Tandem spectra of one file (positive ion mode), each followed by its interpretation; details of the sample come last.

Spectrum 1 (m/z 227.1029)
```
116.0707 → 100 [C5H10NO2+ (loss of C5H5NO2)]
84.0444 → 98 [C4H6NO+ (loss of C6H9NO3)]
70.0652 → 69 [C4H8N+ pyrrolinium (proline/pyrrolidine immonium)]
227.1024 → 35 [C10H15N2O4+ (precursor)]
181.0972 → 18 [C9H13N2O2+ (loss of CH2O2)]
209.0925 → 15 [C10H13N2O3+ (loss of H2O)]
84.0808 → 9 [C5H10N+ (loss of C5H5NO4)]
93.0699 → 6
82.0652 → 5
167.0701 → 5
110.0603 → 5
69.0698 → 4
83.0490 → 4
57.0703 → 4
```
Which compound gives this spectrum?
C10H14N2O4, seen as [M+H]+. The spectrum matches PyroGlu-Pro, O=C1CCC(C(=O)N2CCCC2C(=O)O)N1 (MSI level 2). Belongs to Carboxylic acids and derivatives. Retention 153 s.

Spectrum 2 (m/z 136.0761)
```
91.0543 → 100 [C7H7+ (loss of CH3NO)]
136.0758 → 22 [C8H10NO+ (precursor)]
```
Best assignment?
Ion formula C8H10NO+; adduct and structure open. Class: Benzene and substituted derivatives. Retention 153 s.

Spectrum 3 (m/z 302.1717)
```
132.0656 → 100 [C5H10NO3+ (loss of C8H14N2O2)]
86.0964 → 55 [C5H12N+]
143.1180 → 32 [C7H15N2O+ (loss of C6H9NO4)]
86.0600 → 29 [C4H8NO+]
84.0808 → 11 [C5H10N+]
243.1708 → 11 [C12H23N2O3+ (loss of CHNO2)]
68.0496 → 10 [C4H6N+]
171.1128 → 8 [C8H15N2O2+ (loss of C5H9NO3)]
70.0652 → 6 [C4H8N+]
116.0706 → 6 [C5H10NO2+ (loss of C8H14N2O3)]
213.0213 → 4
72.0807 → 4
114.0664 → 4
85.0283 → 4
```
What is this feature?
C13H24N3O5+; most likely C13H23N3O5 as [M+H]+. No structure assigned. Class: Carboxylic acids and derivatives. Retention 153 s.
Candidates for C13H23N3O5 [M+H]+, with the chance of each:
CC(C)CC(NC(=O)CN)C(=O)N1CC(O)CC1C(=O)O (27%)
CCC(C)C(NC(=O)CN)C(=O)N1CC(O)CC1C(=O)O (in silico) (6%)
other (67%)

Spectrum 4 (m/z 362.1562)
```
86.0964 → 100 [C5H12N+]
88.0393 → 57 [C3H6NO2+]
231.0613 → 41 [C8H11N2O6+ (loss of C6H13NO2)]
70.0288 → 36 [C3H4NO+]
185.0560 → 26 [C7H9N2O4+ (loss of C7H15NO4)]
132.1020 → 22 [C6H14NO2+]
158.0447 → 20 [C6H8NO4+]
74.0237 → 18 [C2H4NO2+]
201.1240 → 13 [C9H17N2O3+ (loss of C5H7NO5)]
203.0662 → 12 [C7H11N2O5+ (loss of C7H13NO3)]
130.0498 → 11 [C5H8NO3+]
247.1286 → 9 [C10H19N2O5+ (loss of C4H5NO3)]
70.0652 → 9 [C4H8N+]
298.1403 → 9 [C13H20N3O5+ (loss of CH2O2 + H2O)]
```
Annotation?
C14H24N3O8+; most likely C14H23N3O8 as [M+H]+. No structure assigned. Class: Peptidomimetics. Retention 154 s.
Candidates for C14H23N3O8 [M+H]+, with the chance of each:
Asp-Asp-Ile, CCC(C)C(NC(=O)C(CC(=O)O)NC(=O)C(N)CC(=O)O)C(=O)O (12%)
Asp-Asp-Leu, CC(C)CC(NC(=O)C(CC(=O)O)NC(=O)C(N)CC(=O)O)C(=O)O (11%)
other (77%)

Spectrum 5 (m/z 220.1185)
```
90.0550 → 100 [C3H8NO2+ (loss of C6H10O3)]
202.1077 → 37 [C9H16NO4+ (loss of H2O)]
220.1175 → 32 [C9H18NO5+ (precursor)]
184.0969 → 24 [C9H14NO3+ (loss of 2 H2O)]
124.0760 → 22 [C7H10NO+ (loss of C2H8O4)]
98.0239 → 18 [C4H4NO2+ (loss of C5H14O3)]
72.0445 → 15 [C3H6NO+ (loss of C6H12O4)]
116.0344 → 14 [C4H6NO3+ (loss of C5H12O2)]
142.0863 → 11 [C7H12NO2+ (loss of C2H6O3)]
103.0755 → 10 [C5H11O2+ (loss of C4H7NO3)]
85.0648 → 9 [C5H9O+ (loss of C4H9NO4)]
70.0287 → 8 [C3H4NO+ (loss of C6H14O4)]
95.0493 → 8 [C6H7O+ (loss of C3H11NO4)]
57.0701 → 7 [C4H9+ (loss of C5H9NO5)]
```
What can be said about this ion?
pantothenic acid, C9H17NO5, [M+H]+, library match (level 2). SMILES CC(C)(CO)C(O)C(=O)NCCC(=O)O. Class: Organooxygen compounds. Retention 154 s.

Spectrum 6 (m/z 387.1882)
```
70.0652 → 100 [C4H8N+]
215.1389 → 35 [C10H19N2O3+ (loss of C6H8N2O4)]
84.0807 → 15 [C5H10N+]
224.1028 → 10 [C10H14N3O3+ (loss of C6H13NO4)]
112.0756 → 8 [C6H10NO+]
72.0808 → 7 [C4H10N+]
155.0815 → 7 [C7H11N2O2+]
116.0708 → 7 [C5H10NO2+]
140.0708 → 6 [C7H10NO2+]
387.1858 → 5 [C16H27N4O7+ (precursor)]
110.0713 → 5 [C5H8N3+]
86.0963 → 5 [C5H12N+]
323.1727 → 5 [C15H23N4O4+ (loss of CH2O2 + H2O)]
127.0863 → 5 [C6H11N2O+]
```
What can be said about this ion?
C16H27N4O7+; most likely C16H26N4O7 as [M+H]+. No structure assigned. Class: Polypeptides. Retention 154 s.
Candidates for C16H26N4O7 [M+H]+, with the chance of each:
CC(C)C(NC(=O)C1CCCN1C(=O)CNC(=O)C(N)CC(=O)O)C(=O)O (in silico) (19%)
other (81%)

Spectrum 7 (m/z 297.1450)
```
297.1445 → 100 [C14H21N2O5+ (precursor)]
84.0808 → 55 [C5H10N+]
126.0551 → 28 [C6H8NO2+ (loss of C8H13NO3)]
130.0864 → 13 [C6H12NO2+ (loss of C8H9NO3)]
126.0914 → 6 [C7H12NO+ (loss of C7H9NO4)]
67.0544 → 5 [C5H7+]
255.1334 → 5 [C12H19N2O4+ (loss of C2H2O)]
86.0964 → 5 [C5H12N+]
192.1012 → 5 [C11H14NO2+ (loss of C3H7NO3)]
279.0741 → 5
60.0447 → 4 [C2H6NO+]
85.0648 → 4 [C5H9O+]
110.0965 → 3 [C7H12N+ (loss of C7H9NO5)]
210.1125 → 3 [C11H16NO3+ (loss of C3H5NO2)]
```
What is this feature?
C14H21N2O5+; most likely C14H20N2O5 as [M+H]+. No structure assigned. Class: Carboxylic acids and derivatives. Retention 154 s.
Candidates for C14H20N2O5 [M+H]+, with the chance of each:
CC(=O)NC(CCCCn1cc(O)c(=O)cc1C)C(=O)O (in silico) (10%)
CC(=O)NC(CCCCn1ccc(=O)c(O)c1C)C(=O)O (in silico) (7%)
other (83%)

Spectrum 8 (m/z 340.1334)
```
189.0695 → 100 [C7H13N2O2S+ (loss of C8H9NO2)]
323.1061 → 100 [C15H19N2O4S+ (loss of NH3)]
107.0491 → 66 [C7H7O+]
84.0811 → 20 [C5H10N+]
114.0374 → 20 [C5H8NS+]
69.0449 → 19 [C3H5N2+]
160.0430 → 17 [C6H10NO2S+ (loss of C9H12N2O2)]
235.1442 → 17 [C13H19N2O2+ (loss of C2H3NO2S)]
70.0652 → 14 [C4H8N+]
122.0602 → 12 [C7H8NO+]
229.0639 → 10 [C9H13N2O3S+ (loss of C6H9NO)]
143.0639 → 9 [C6H11N2S+ (loss of C9H11NO4)]
295.1110 → 9 [C14H19N2O3S+ (loss of CH3NO)]
174.0586 → 8 [C7H12NO2S+ (loss of C8H10N2O2)]
```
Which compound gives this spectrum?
Ion formula C15H22N3O4S+; adduct and structure open. Class: Carboxylic acids and derivatives. Retention 155 s.

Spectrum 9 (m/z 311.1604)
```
311.1600 → 100 [C15H23N2O5+ (precursor)]
84.0808 → 54 [C5H10N+]
140.0707 → 36 [C7H10NO2+ (loss of C8H13NO3)]
130.0865 → 13 [C6H12NO2+ (loss of C9H11NO3)]
86.0965 → 9 [C5H12N+]
125.0468 → 8 [C6H7NO2+•]
67.0544 → 6 [C5H7+]
70.0651 → 5 [C4H8N+]
60.0445 → 5 [C2H6NO+]
126.0914 → 4 [C7H12NO+ (loss of C8H11NO4)]
85.0647 → 4 [C5H9O+]
69.0699 → 4 [C5H9+]
269.1483 → 4
154.0865 → 3 [C8H12NO2+ (loss of C7H11NO3)]
```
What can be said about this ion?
C15H23N2O5+; most likely C15H22N2O5 as [M+H]+. No structure assigned. Class: Carboxylic acids and derivatives. Retention 155 s.
Candidates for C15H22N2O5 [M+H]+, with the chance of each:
COc1cn(CCCCC(NC(C)=O)C(=O)O)c(C)cc1=O (in silico) (7%)
CCc1c(O)c(=O)ccn1CCCCC(NC(C)=O)C(=O)O (in silico) (3%)
other (90%)

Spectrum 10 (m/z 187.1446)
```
128.1071 → 100 [C7H14NO+ (loss of C2H5NO)]
145.1336 → 95 [C7H17N2O+ (loss of C2H2O)]
86.0964 → 87 [C5H12N+ (loss of C4H7NO2)]
187.1441 → 35 [C9H19N2O2+ (precursor)]
114.0914 → 34 [C6H12NO+ (loss of C3H7NO)]
88.0215 → 23
146.0599 → 21
72.0445 → 20 [C3H6NO+ (loss of C6H13NO)]
70.0652 → 17 [C4H8N+ (loss of C5H11NO2)]
55.9346 → 17
131.1179 → 17 [C6H15N2O+ (loss of C3H4O)]
123.0809 → 16 [C8H11O+ (loss of CH8N2O)]
72.0808 → 16 [C4H10N+ (loss of C5H9NO2)]
169.0974 → 15
```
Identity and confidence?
C9H19N2O2+; most likely C9H18N2O2 as [M+H]+. No structure assigned. Class: Carboxylic acids and derivatives. Retention 155 s.
Candidates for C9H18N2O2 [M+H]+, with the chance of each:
N-(5-acetamidopentyl)acetamide, CC(=O)NCCCCCNC(C)=O (23%)
other (77%)

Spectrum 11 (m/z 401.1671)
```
116.0706 → 100 [C5H10NO2+]
70.0652 → 73 [C4H8N+]
86.0964 → 50 [C5H12N+]
100.0392 → 38 [C4H6NO2+]
88.0394 → 32 [C3H6NO2+]
84.0808 → 31 [C5H10N+]
258.1088 → 24 [C10H16N3O5+ (loss of C6H9NO3)]
70.0288 → 20 [C3H4NO+]
201.1231 → 20 [C9H17N2O3+]
286.1031 → 19 [C11H16N3O6+ (loss of C5H9NO2)]
159.0765 → 16 [C6H11N2O3+]
215.0662 → 16 [C8H11N2O5+ (loss of C8H14N2O3)]
72.0810 → 15 [C4H10N+]
84.0441 → 8 [C4H6NO+]
```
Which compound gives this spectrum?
C16H25N4O8+; most likely C16H24N4O8 as [M+H]+. No structure assigned. Class: Polypeptides. Retention 155 s.
Candidates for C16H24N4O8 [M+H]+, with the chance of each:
CC(=O)NCC(=O)NC(CC(=O)O)C(=O)NC(C)C(=O)N1CCCC1C(=O)O (in silico) (17%)
other (83%)

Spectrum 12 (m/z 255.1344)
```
105.0335 → 100 [C7H5O+ (loss of C5H14N2O3)]
209.0961 → 84
84.0808 → 41 [C5H10N+ (loss of C7H9NO4)]
255.1342 → 37 [C12H19N2O4+ (precursor)]
134.0964 → 28 [C9H12N+ (loss of C3H7NO4)]
209.1260 → 16
177.0550 → 12 [C10H9O3+ (loss of C2H10N2O)]
126.0549 → 10 [C6H8NO2+ (loss of C6H11NO2)]
95.0492 → 10 [C6H7O+ (loss of C6H12N2O3)]
70.0651 → 10 [C4H8N+ (loss of C8H11NO4)]
194.0728 → 9
237.1230 → 9 [C12H17N2O3+ (loss of H2O)]
148.1120 → 8 [C10H14N+ (loss of C2H5NO4)]
130.0863 → 8 [C6H12NO2+ (loss of C6H7NO2)]
```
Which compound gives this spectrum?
C12H19N2O4+; most likely C12H18N2O4 as [M+H]+. No structure assigned. Class: Carboxylic acids and derivatives. Retention 155 s.

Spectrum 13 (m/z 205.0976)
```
188.0706 → 100 [C11H10NO2+ (loss of NH3)]
146.0601 → 93 [C9H8NO+ (loss of C2H5NO)]
118.0651 → 40 [C8H8N+ (loss of C3H5NO2)]
144.0808 → 20 [C10H10N+ (loss of CH3NO2)]
159.0918 → 10 [C10H11N2+ tryptophan immonium]
132.0809 → 10 [C9H10N+ (loss of C2H3NO2)]
170.0603 → 7 [C11H8NO+ (loss of H2O + NH3)]
143.0730 → 5
142.0653 → 4 [C10H8N+ (loss of CH5NO2)]
```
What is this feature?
Neutral formula C11H12N2O2 ([M+H]+); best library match Tryptophan, SMILES NC(Cc1c[nH]c2ccccc12)C(=O)O. (Organoheterocyclic compounds / Indoles and derivatives). Retention 156 s.

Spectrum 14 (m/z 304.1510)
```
86.0964 → 100 [C5H12N+]
132.1020 → 35 [C6H14NO2+ (loss of C6H8N2O4)]
70.0288 → 21 [C3H4NO+]
240.1343 → 19 [C11H18N3O3+ (loss of CH2O2 + H2O)]
173.0556 → 19 [C6H9N2O4+ (loss of C6H13NO2)]
72.0808 → 17 [C4H10N+]
127.0501 → 17 [C5H7N2O2+ (loss of C7H15NO4)]
145.0609 → 16 [C5H9N2O3+ (loss of C7H13NO3)]
201.1235 → 15 [C9H17N2O3+ (loss of C3H5NO3)]
143.1180 → 14 [C7H15N2O+ (loss of C5H7NO5)]
102.0551 → 12 [C4H8NO2+]
74.0237 → 11 [C2H4NO2+]
189.1235 → 11 [C8H17N2O3+ (loss of C4H5NO3)]
84.0807 → 9 [C5H10N+]
```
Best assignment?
C12H22N3O6+; most likely C12H21N3O6 as [M+H]+. No structure assigned. Retention 156 s.

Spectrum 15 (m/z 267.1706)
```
137.0597 → 100 [C8H9O2+ (loss of C6H14N2O)]
72.0808 → 85 [C4H10N+ (loss of C10H13NO3)]
267.1701 → 74 [C14H23N2O3+ (precursor)]
250.1435 → 58 [C14H20NO3+ (loss of NH3)]
179.0700 → 15 [C10H11O3+ (loss of C4H12N2)]
84.0810 → 3
89.1070 → 3
55.0544 → 3
```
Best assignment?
Ion formula C14H23N2O3+; adduct and structure open. Class: Phenols. Retention 156 s.

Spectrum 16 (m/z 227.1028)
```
116.0707 → 100 [C5H10NO2+ (loss of C5H5NO2)]
84.0444 → 94 [C4H6NO+ (loss of C6H9NO3)]
70.0652 → 75 [C4H8N+ pyrrolinium (proline/pyrrolidine immonium)]
227.1025 → 44 [C10H15N2O4+ (precursor)]
181.0970 → 22 [C9H13N2O2+ (loss of CH2O2)]
209.0928 → 16 [C10H13N2O3+ (loss of H2O)]
167.0705 → 7
81.0699 → 6
84.0808 → 5 [C5H10N+ (loss of C5H5NO4)]
83.0493 → 4
91.0542 → 4
110.0605 → 4
69.0701 → 4
82.0652 → 4
```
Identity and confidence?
C10H14N2O4, seen as [M+H]+. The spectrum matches PyroGlu-Pro, C1(=O)CCC(C(=O)N2CCCC2C(=O)O)N1 (MSI level 2). (Organic acids and derivatives > Carboxylic acids and derivatives). Retention 157 s.

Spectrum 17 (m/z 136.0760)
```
91.0543 → 100 [C7H7+ (loss of CH3NO)]
136.0758 → 19 [C8H10NO+ (precursor)]
```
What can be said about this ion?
Ion formula C8H10NO+; adduct and structure open. Class: Benzene and substituted derivatives. Retention 157 s.

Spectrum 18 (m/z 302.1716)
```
132.0656 → 100 [C5H10NO3+ (loss of C8H14N2O2)]
86.0964 → 46 [C5H12N+]
86.0600 → 35 [C4H8NO+]
143.1180 → 30 [C7H15N2O+ (loss of C6H9NO4)]
243.1711 → 10 [C12H23N2O3+ (loss of CHNO2)]
68.0494 → 8 [C4H6N+]
171.1124 → 7 [C8H15N2O2+ (loss of C5H9NO3)]
116.0706 → 6 [C5H10NO2+ (loss of C8H14N2O3)]
84.0809 → 6 [C5H10N+]
145.1337 → 4 [C7H17N2O+ (loss of C6H7NO4)]
70.0653 → 4
257.1646 → 4
114.0659 → 4
```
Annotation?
C13H24N3O5+; most likely C13H23N3O5 as [M+H]+. No structure assigned. Class: Carboxylic acids and derivatives. Retention 157 s.
Candidates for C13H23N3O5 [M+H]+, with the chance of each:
CC(C)CC(NC(=O)CN)C(=O)N1CC(O)CC1C(=O)O (27%)
CCC(C)C(NC(=O)CN)C(=O)N1CC(O)CC1C(=O)O (in silico) (6%)
other (67%)

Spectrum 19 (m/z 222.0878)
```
134.0601 → 100 [C8H8NO+ (loss of C2H4N2O2)]
222.0872 → 56 [C10H12N3O3+ (precursor)]
204.0765 → 18 [C10H10N3O2+ (loss of H2O)]
176.1059 → 12
119.0491 → 11 [C8H7O+ (loss of C2H5N3O2)]
58.0654 → 11 [C3H8N+ (loss of C7H4N2O3)]
91.0542 → 10 [C7H7+ (loss of C3H5N3O3)]
178.1230 → 9
135.0440 → 7 [C8H7O2+ (loss of C2H5N3O)]
158.0964 → 6
118.0413 → 4
106.0651 → 3
```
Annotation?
C10H12N3O3+; most likely C10H11N3O3 as [M+H]+. No structure assigned. Retention 157 s.

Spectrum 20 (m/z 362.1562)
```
86.0964 → 100 [C5H12N+]
88.0393 → 58 [C3H6NO2+]
70.0288 → 36 [C3H4NO+]
231.0610 → 35 [C8H11N2O6+ (loss of C6H13NO2)]
132.1020 → 28 [C6H14NO2+]
185.0556 → 27 [C7H9N2O4+ (loss of C7H15NO4)]
158.0448 → 20 [C6H8NO4+]
74.0237 → 17 [C2H4NO2+]
201.1235 → 14 [C9H17N2O3+ (loss of C5H7NO5)]
130.0500 → 11 [C5H8NO3+]
298.1390 → 10 [C13H20N3O5+ (loss of CH2O2 + H2O)]
247.1288 → 9 [C10H19N2O5+ (loss of C4H5NO3)]
157.0608 → 8 [C6H9N2O3+]
203.0660 → 7 [C7H11N2O5+ (loss of C7H13NO3)]
```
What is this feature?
C14H24N3O8+; most likely C14H23N3O8 as [M+H]+. No structure assigned. Class: Peptidomimetics. Retention 157 s.
Candidates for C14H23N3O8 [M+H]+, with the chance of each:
Asp-Asp-Ile, CCC(C)C(NC(=O)C(CC(=O)O)NC(=O)C(N)CC(=O)O)C(=O)O (12%)
Asp-Asp-Leu, CC(C)CC(NC(=O)C(CC(=O)O)NC(=O)C(N)CC(=O)O)C(=O)O (11%)
other (77%)

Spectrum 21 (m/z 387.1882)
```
70.0652 → 100 [C4H8N+]
215.1391 → 34 [C10H19N2O3+ (loss of C6H8N2O4)]
84.0808 → 10 [C5H10N+]
116.0707 → 8 [C5H10NO2+]
140.0707 → 8 [C7H10NO2+]
112.0756 → 7 [C6H10NO+]
252.0979 → 6 [C11H14N3O4+ (loss of C5H13NO3)]
387.1845 → 5 [C16H27N4O7+ (precursor)]
72.0809 → 4 [C4H10N+]
155.0814 → 4 [C7H11N2O2+]
127.0868 → 4
224.1032 → 4
86.0963 → 4
112.0504 → 3
```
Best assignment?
C16H27N4O7+; most likely C16H26N4O7 as [M+H]+. No structure assigned. Class: Polypeptides. Retention 158 s.
Candidates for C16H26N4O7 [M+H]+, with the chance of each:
CC(C)C(NC(=O)C1CCCN1C(=O)CNC(=O)C(N)CC(=O)O)C(=O)O (in silico) (19%)
other (81%)

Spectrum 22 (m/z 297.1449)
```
297.1445 → 100 [C14H21N2O5+ (precursor)]
84.0808 → 55 [C5H10N+]
126.0551 → 30 [C6H8NO2+ (loss of C8H13NO3)]
130.0864 → 13 [C6H12NO2+ (loss of C8H9NO3)]
86.0965 → 9 [C5H12N+]
67.0543 → 6 [C5H7+]
85.0647 → 6 [C5H9O+]
126.0913 → 6 [C7H12NO+ (loss of C7H9NO4)]
279.0731 → 5
255.1337 → 5 [C12H19N2O4+ (loss of C2H2O)]
192.1008 → 5
110.0964 → 4 [C7H12N+ (loss of C7H9NO5)]
60.0446 → 3 [C2H6NO+]
69.0699 → 3 [C5H9+]
```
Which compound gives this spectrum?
C14H21N2O5+; most likely C14H20N2O5 as [M+H]+. No structure assigned. Class: Carboxylic acids and derivatives. Retention 158 s.
Candidates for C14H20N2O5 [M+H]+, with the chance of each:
CC(=O)NC(CCCCn1cc(O)c(=O)cc1C)C(=O)O (in silico) (10%)
CC(=O)NC(CCCCn1ccc(=O)c(O)c1C)C(=O)O (in silico) (7%)
other (83%)

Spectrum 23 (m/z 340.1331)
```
323.1058 → 100 [C15H19N2O4S+ (loss of NH3)]
189.0694 → 99 [C7H13N2O2S+ (loss of C8H9NO2)]
107.0492 → 67 [C7H7O+]
160.0426 → 26 [C6H10NO2S+ (loss of C9H12N2O2)]
114.0374 → 21 [C5H8NS+]
235.1445 → 19 [C13H19N2O2+ (loss of C2H3NO2S)]
69.0448 → 18 [C3H5N2+]
84.0810 → 16 [C5H10N+]
70.0652 → 15 [C4H8N+]
229.0644 → 12 [C9H13N2O3S+ (loss of C6H9NO)]
87.0264 → 11 [C4H7S+]
126.0373 → 10 [C6H8NS+]
305.0961 → 9 [C15H17N2O3S+ (loss of H2O + NH3)]
128.0529 → 9 [C6H10NS+]
```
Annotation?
Ion formula C15H22N3O4S+; adduct and structure open. Class: Carboxylic acids and derivatives. Retention 158 s.

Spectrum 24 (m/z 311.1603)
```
311.1601 → 100 [C15H23N2O5+ (precursor)]
84.0808 → 53 [C5H10N+]
140.0708 → 30 [C7H10NO2+ (loss of C8H13NO3)]
130.0865 → 11 [C6H12NO2+ (loss of C9H11NO3)]
125.0472 → 9 [C6H7NO2+•]
86.0965 → 9 [C5H12N+]
126.0915 → 5 [C7H12NO+ (loss of C8H11NO4)]
67.0543 → 5 [C5H7+]
85.0647 → 5 [C5H9O+]
70.0651 → 4 [C4H8N+]
60.0445 → 4 [C2H6NO+]
269.1488 → 4 [C13H21N2O4+ (loss of C2H2O)]
69.0700 → 4 [C5H9+]
154.0863 → 3 [C8H12NO2+ (loss of C7H11NO3)]
```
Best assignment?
C15H23N2O5+; most likely C15H22N2O5 as [M+H]+. No structure assigned. Class: Carboxylic acids and derivatives. Retention 159 s.
Candidates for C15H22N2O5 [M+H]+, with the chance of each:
COc1cn(CCCCC(NC(C)=O)C(=O)O)c(C)cc1=O (in silico) (7%)
CCc1c(O)c(=O)ccn1CCCCC(NC(C)=O)C(=O)O (in silico) (3%)
other (90%)

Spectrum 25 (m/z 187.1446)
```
86.0964 → 100 [C5H12N+ (loss of C4H7NO2)]
128.1070 → 99 [C7H14NO+ (loss of C2H5NO)]
145.1336 → 97 [C7H17N2O+ (loss of C2H2O)]
114.0915 → 43 [C6H12NO+ (loss of C3H7NO)]
187.1442 → 27 [C9H19N2O2+ (precursor)]
131.1179 → 22 [C6H15N2O+ (loss of C3H4O)]
72.0444 → 22 [C3H6NO+ (loss of C6H13NO)]
169.0972 → 19
88.0214 → 16
72.0808 → 15 [C4H10N+ (loss of C5H9NO2)]
70.0653 → 11
55.9347 → 11
81.0700 → 10
146.0602 → 9
```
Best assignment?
C9H18N2O2, [M+H]+: N-(5-acetamidopentyl)acetamide or an isomer (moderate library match). CC(=O)NCCCCCNC(C)=O. Compound class: Organic acids and derivatives / Carboxylic acids and derivatives. Retention 159 s.

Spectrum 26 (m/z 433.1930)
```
86.0964 → 100 [C5H12N+]
84.0445 → 22 [C4H6NO+]
201.1234 → 21 [C9H17N2O3+]
245.0760 → 17 [C9H13N2O6+ (loss of C8H16N2O3)]
84.0808 → 17 [C5H10N+]
70.0652 → 16 [C4H8N+]
102.0550 → 16 [C4H8NO2+]
189.1234 → 15 [C8H17N2O3+]
71.0855 → 14 [C5H11+]
187.0717 → 13 [C7H11N2O4+]
110.0713 → 12 [C5H8N3+]
57.0701 → 10 [C4H9+]
229.1178 → 10 [C10H17N2O4+]
217.0823 → 9 [C8H13N2O5+]
```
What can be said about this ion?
C17H29N4O9+; most likely C17H28N4O9 as [M+H]+. No structure assigned. Class: Polypeptides. Retention 159 s.

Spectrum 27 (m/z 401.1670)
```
116.0707 → 100 [C5H10NO2+]
70.0652 → 89 [C4H8N+]
86.0964 → 77 [C5H12N+]
84.0809 → 55 [C5H10N+]
88.0393 → 37 [C3H6NO2+]
100.0394 → 33 [C4H6NO2+]
286.1053 → 31
70.0288 → 31 [C3H4NO+]
258.1092 → 29 [C10H16N3O5+ (loss of C6H9NO3)]
72.0808 → 28 [C4H10N+]
201.1235 → 24 [C9H17N2O3+]
127.0865 → 14 [C6H11N2O+]
298.1392 → 14 [C13H20N3O5+ (loss of C3H5NO3)]
98.9839 → 13
```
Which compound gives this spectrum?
C16H25N4O8+; most likely C16H24N4O8 as [M+H]+. No structure assigned. Class: Polypeptides. Retention 159 s.
Candidates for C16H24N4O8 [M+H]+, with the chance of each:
CC(=O)NCC(=O)NC(CC(=O)O)C(=O)NC(C)C(=O)N1CCCC1C(=O)O (in silico) (17%)
other (83%)

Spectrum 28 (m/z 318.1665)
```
86.0964 → 100 [C5H12N+]
201.1233 → 62 [C9H17N2O3+ (loss of C4H7NO3)]
229.1192 → 19 [C10H17N2O4+ (loss of C3H7NO2)]
84.0808 → 17 [C5H10N+]
132.1020 → 12 [C6H14NO2+ (loss of C7H10N2O4)]
187.0714 → 12 [C7H11N2O4+ (loss of C6H13NO2)]
99.0552 → 9 [C4H7N2O+]
72.0807 → 8 [C4H10N+]
159.0766 → 8 [C6H11N2O3+ (loss of C7H13NO3)]
114.0550 → 7 [C5H8NO2+]
70.0650 → 7 [C4H8N+]
173.0921 → 7 [C7H13N2O3+ (loss of C6H11NO3)]
215.1393 → 7 [C10H19N2O3+ (loss of C3H5NO3)]
104.0527 → 7
```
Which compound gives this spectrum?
C13H24N3O6+; most likely C13H23N3O6 as [M+H]+. No structure assigned. Retention 159 s.

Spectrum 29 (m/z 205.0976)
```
146.0601 → 100 [C9H8NO+ (loss of C2H5NO)]
188.0707 → 99 [C11H10NO2+ (loss of NH3)]
118.0652 → 43 [C8H8N+ (loss of C3H5NO2)]
144.0809 → 21 [C10H10N+ (loss of CH3NO2)]
132.0808 → 12 [C9H10N+ (loss of C2H3NO2)]
159.0919 → 11 [C10H11N2+ tryptophan immonium]
170.0599 → 8 [C11H8NO+ (loss of H2O + NH3)]
149.0236 → 7
143.0733 → 6
205.0974 → 4 [C11H13N2O2+ (precursor)]
130.0652 → 3 [C9H8N+ indolylmethyl (quinolinium)]
117.0699 → 3 [C9H9+ (loss of C2H4N2O2)]
142.0650 → 3 [C10H8N+ (loss of CH5NO2)]
120.0808 → 3
```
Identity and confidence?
[M+H]+, C11H12N2O2, c12ccccc1c(CC(N)C(=O)O)c[nH]2, Tryptophan [level 2]. Class: Organoheterocyclic compounds / Indoles and derivatives. Retention 159 s.

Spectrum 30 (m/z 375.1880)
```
86.0964 → 100 [C5H12N+]
84.0809 → 41 [C5H10N+]
201.1231 → 29 [C9H17N2O3+ (loss of C6H10N2O4)]
84.0444 → 29 [C4H6NO+]
70.0653 → 21 [C4H8N+]
375.1899 → 15 [C15H27N4O7+ (precursor)]
215.1392 → 14 [C10H19N2O3+ (loss of C5H8N2O4)]
102.0549 → 13 [C4H8NO2+]
72.0809 → 13 [C4H10N+]
147.0762 → 12 [C5H11N2O3+]
229.1183 → 12 [C10H17N2O4+ (loss of C5H10N2O3)]
133.0609 → 10 [C4H9N2O3+]
132.1022 → 9 [C6H14NO2+]
189.1236 → 9 [C8H17N2O3+ (loss of C7H10N2O4)]
```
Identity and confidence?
C15H27N4O7+; most likely C15H26N4O7 as [M+H]+. No structure assigned. Retention 160 s.

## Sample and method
Species: Mus musculus
Instrument: Q Exactive
Study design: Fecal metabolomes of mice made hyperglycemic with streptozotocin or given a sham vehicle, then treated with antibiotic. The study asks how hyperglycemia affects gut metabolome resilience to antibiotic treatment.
Material: feces
Method: Q Exactive
Strain: C57BL/6J
Data set: Hyperglycemic Gut Antibiotic Resilience
